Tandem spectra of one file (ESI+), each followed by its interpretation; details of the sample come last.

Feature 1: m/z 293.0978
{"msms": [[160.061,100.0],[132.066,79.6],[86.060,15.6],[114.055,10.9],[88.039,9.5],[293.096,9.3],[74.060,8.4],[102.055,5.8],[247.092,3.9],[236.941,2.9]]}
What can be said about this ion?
[M+H]+ of EDTA (C10H16N2O8); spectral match. O=C(O)CN(CCN(CC(=O)O)CC(=O)O)CC(=O)O. Belongs to Organic acids and derivatives / Carboxylic acids and derivatives. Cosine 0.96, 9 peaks. Retention 287 s.
Annotated peaks: 293.096 precursor; 247.092 C9H15N2O6+ (CH2O2 lost); 160.061 C6H10NO4+ (piece *CCN(CC(=O)O)CC(=O)O); 132.066 C5H10NO3+; 114.055 C5H8NO2+; 102.055 C4H8NO2+; 88.039 C3H6NO2+; 86.060 C4H8NO+; 74.060 C3H8NO+

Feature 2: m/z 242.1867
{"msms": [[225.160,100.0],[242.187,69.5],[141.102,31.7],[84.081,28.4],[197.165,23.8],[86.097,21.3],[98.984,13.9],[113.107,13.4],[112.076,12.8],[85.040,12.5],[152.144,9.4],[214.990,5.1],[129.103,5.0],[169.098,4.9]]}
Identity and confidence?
Ion C12H24N3O2+, likely [M+H]+ of C12H23N3O2; structure open. Retention 299 s.
Annotated peaks: 242.187 precursor; 225.160 C12H21N2O2+ (NH3 lost); 197.165 C11H21N2O+ (CH3NO lost); 169.098 C8H13N2O2+ (C4H11N lost); 152.144 C10H18N+ (C2H6N2O2 lost); 141.102 C7H13N2O+; 129.103 C6H13N2O+; 113.107 C6H13N2+; 112.076 C6H10NO+; 86.097 C5H12N+; 85.040 C3H5N2O+; 84.081 C5H10N+
Possible structures for C12H23N3O2 [M+H]+ (probability): 3-(4-aminobutyl)-6-(2-methylpropyl)piperazine-2,5-dione, CC(C)CC1NC(=O)C(CCCCN)NC1=O (40%); 3-(4-aminobutyl)-6-[(2S)-butan-2-yl]piperazine-2,5-dione, CCC(C)C1NC(=O)C(CCCCN)NC1=O (in silico) (10%); other (50%)

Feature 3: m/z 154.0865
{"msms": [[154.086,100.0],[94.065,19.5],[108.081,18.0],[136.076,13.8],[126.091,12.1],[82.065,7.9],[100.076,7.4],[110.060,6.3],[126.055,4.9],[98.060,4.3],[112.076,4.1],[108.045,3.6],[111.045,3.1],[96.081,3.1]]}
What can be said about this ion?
Composition C8H12NO2+; not identified further. Retention 315 s.
Annotated peaks: 154.086 precursor; 136.076 C8H10NO+ (H2O lost); 126.091 C7H12NO+ (CO lost); 126.055 C6H8NO2+ (C2H4 lost); 112.076 C6H10NO+ (C2H2O lost); 111.045 C6H7O2+ (C2H5N lost); 110.060 C6H8NO+ (C2H4O lost); 108.081 C7H10N+ (CH2O2 lost); 108.045 C6H6NO+ (C2H6O lost); 100.076 C5H10NO+ (C3H2O lost); 98.060 C5H8NO+ (C3H4O lost); 96.081 C6H10N+ (C2H2O2 lost); 94.065 C6H8N+ (C2H4O2 lost); 82.065 C5H8N+ (C3H4O2 lost)

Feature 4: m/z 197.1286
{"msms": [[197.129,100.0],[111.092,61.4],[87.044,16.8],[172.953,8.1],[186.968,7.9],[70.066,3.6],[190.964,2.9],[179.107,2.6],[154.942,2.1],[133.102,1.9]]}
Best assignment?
Composition C10H17N2O2+; not identified further. Retention 318 s.
Annotated peaks: 197.129 precursor; 111.092 C6H11N2+ (C4H6O2 lost); 87.044 C4H7O2+; 70.066 C4H8N+

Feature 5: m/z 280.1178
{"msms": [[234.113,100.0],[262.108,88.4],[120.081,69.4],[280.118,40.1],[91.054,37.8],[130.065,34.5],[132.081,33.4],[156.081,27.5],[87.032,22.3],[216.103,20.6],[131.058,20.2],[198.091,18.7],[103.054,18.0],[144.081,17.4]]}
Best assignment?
Tentative composition C14H18NO5+. Retention 341 s.
Annotated peaks: 280.118 precursor; 262.108 C14H16NO4+ (H2O lost); 234.113 C13H16NO3+ (CH2O2 lost); 216.103 C13H14NO2+ (CH2O2 + H2O lost); 198.091 C13H12NO+ (CH6O4 lost); 156.081 C11H10N+; 144.081 C10H10N+; 132.081 C9H10N+; 130.065 C9H8N+; 120.081 C8H10N+; 103.054 C8H7+; 91.054 C7H7+
Possible structures for C14H19NO6 [M+H-H2O]+ (probability): O=C(O)C(Cc1ccccc1)NCC(=O)C(O)C(O)CO (27%); O=C(O)C(Cc1ccccc1)NCC1(O)OCC(O)C1O (9%); other (64%)

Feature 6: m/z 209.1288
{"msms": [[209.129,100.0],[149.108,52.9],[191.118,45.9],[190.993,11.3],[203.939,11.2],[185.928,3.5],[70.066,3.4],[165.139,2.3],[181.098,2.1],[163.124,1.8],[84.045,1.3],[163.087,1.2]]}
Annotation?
Composition C11H17N2O2+; not identified further. Retention 346 s.
Annotated peaks: 209.129 precursor; 191.118 C11H15N2O+ (H2O lost); 181.098 C9H13N2O2+ (C2H4 lost); 165.139 C10H17N2+ (CO2 lost); 149.108 C9H13N2+ (C2H4O2 lost); 70.066 C4H8N+

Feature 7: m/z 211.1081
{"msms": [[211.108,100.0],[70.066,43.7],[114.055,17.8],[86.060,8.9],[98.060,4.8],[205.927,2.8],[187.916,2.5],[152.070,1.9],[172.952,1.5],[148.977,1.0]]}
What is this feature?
Ion C10H15N2O3+, likely [M+H]+ of C10H14N2O3; structure open. Likely class: Carboxylic acids and derivatives. Retention 347 s.
Annotated peaks: 211.108 precursor; 152.070 C8H10NO2+ (C2H5NO lost); 114.055 C5H8NO2+ (C5H7NO lost); 98.060 C5H8NO+; 86.060 C4H8NO+; 70.066 C4H8N+
Possible structures for C10H14N2O3 [M+H]+ (probability): Cyclic-Pro-hyp, O=C1C2CC(O)CN2C(=O)C2CCCN12 (33%); C=CCC1C(=O)N2CCCC2C(=O)N1O (6%); other (61%)

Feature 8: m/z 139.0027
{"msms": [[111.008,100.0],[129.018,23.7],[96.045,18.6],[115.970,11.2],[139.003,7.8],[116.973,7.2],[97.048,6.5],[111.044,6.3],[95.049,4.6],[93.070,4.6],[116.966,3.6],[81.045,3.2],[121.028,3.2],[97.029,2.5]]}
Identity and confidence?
Composition C6H3O4+; not identified further. Retention 348 s.
Annotated peaks: 139.003 precursor; 111.008 C5H3O3+ (CO lost)
Possible structures for C6H6O6 [M+H-2H2O]+ (probability): Aconitic acid, O=C(O)C=C(CC(=O)O)C(=O)O (30%); other (70%)

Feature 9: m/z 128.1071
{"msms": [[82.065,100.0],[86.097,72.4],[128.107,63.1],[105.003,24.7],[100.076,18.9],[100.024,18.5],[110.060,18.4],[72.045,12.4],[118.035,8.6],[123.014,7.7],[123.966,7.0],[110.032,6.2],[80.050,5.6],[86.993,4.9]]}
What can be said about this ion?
Composition C7H14NO+; not identified further. Retention 355 s.
Annotated peaks: 128.107 precursor; 100.076 C5H10NO+ (C2H4 lost); 86.097 C5H12N+ (C2H2O lost); 82.065 C5H8N+ (C2H6O lost); 80.050 C5H6N+ (C2H8O lost); 72.045 C3H6NO+ (C4H8 lost)

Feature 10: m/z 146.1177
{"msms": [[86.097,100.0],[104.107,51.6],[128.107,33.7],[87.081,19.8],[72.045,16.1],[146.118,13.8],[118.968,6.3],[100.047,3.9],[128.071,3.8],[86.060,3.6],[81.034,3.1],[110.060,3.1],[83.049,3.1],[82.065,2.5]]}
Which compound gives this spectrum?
Composition C7H16NO2+; not identified further. Retention 356 s.
Annotated peaks: 146.118 precursor; 128.107 C7H14NO+ (H2O lost); 104.107 C5H14NO+ (C2H2O lost); 87.081 C5H11O+ (C2H5NO lost); 86.097 C5H12N+ (C2H4O2 lost); 72.045 C3H6NO+ (C4H10O lost)

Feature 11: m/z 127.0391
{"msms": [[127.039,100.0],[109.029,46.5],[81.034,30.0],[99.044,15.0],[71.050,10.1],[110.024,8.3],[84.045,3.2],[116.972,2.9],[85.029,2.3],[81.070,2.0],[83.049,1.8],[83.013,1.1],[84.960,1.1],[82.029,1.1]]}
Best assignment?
Level 3: related to the [M+H]+ ion of a known compound, Cc1cc(O)c(C)o1, with +O -H2 (+13.9793 Da). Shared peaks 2, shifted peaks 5. That gives C6H6O3 ([M+H]+). The scaffold is a hypothesis. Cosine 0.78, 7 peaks. Retention 358 s.
Annotated peaks: 127.039 precursor; 109.029 C6H5O2+ (H2O lost); 99.044 C5H7O2+ (CO lost); 85.029 C4H5O2+ (C2H2O lost); 83.013 C4H3O2+ (C2H4O lost); 81.034 C5H5O+ (CH2O2 lost); 71.050 C4H7O+ (C2O2 lost)

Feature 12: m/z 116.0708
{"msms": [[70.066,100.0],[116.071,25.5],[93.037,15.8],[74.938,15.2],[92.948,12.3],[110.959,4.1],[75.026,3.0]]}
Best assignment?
Ion C5H10NO2+, likely [M+H]+ of C5H9NO2; structure open. Retention 362 s.
Annotated peaks: 116.071 precursor; 70.066 C4H8N+ (CH2O2 lost)
Possible structures for C5H9NO2 [M+H]+ (probability): Proline, O=C(O)C1CCCN1 (41%); other (59%)

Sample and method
Species: Penicillium
Acquired on: Q Exactive
This injection: material: fungal Mycelia; method: Scherzo column, positive ESI, Q Exactive; extract: methanol-water (1:1); time: 24 h
Data set: Tomato Endophyte Positive Mode
Keywords: Tomato, Endophyte
Repository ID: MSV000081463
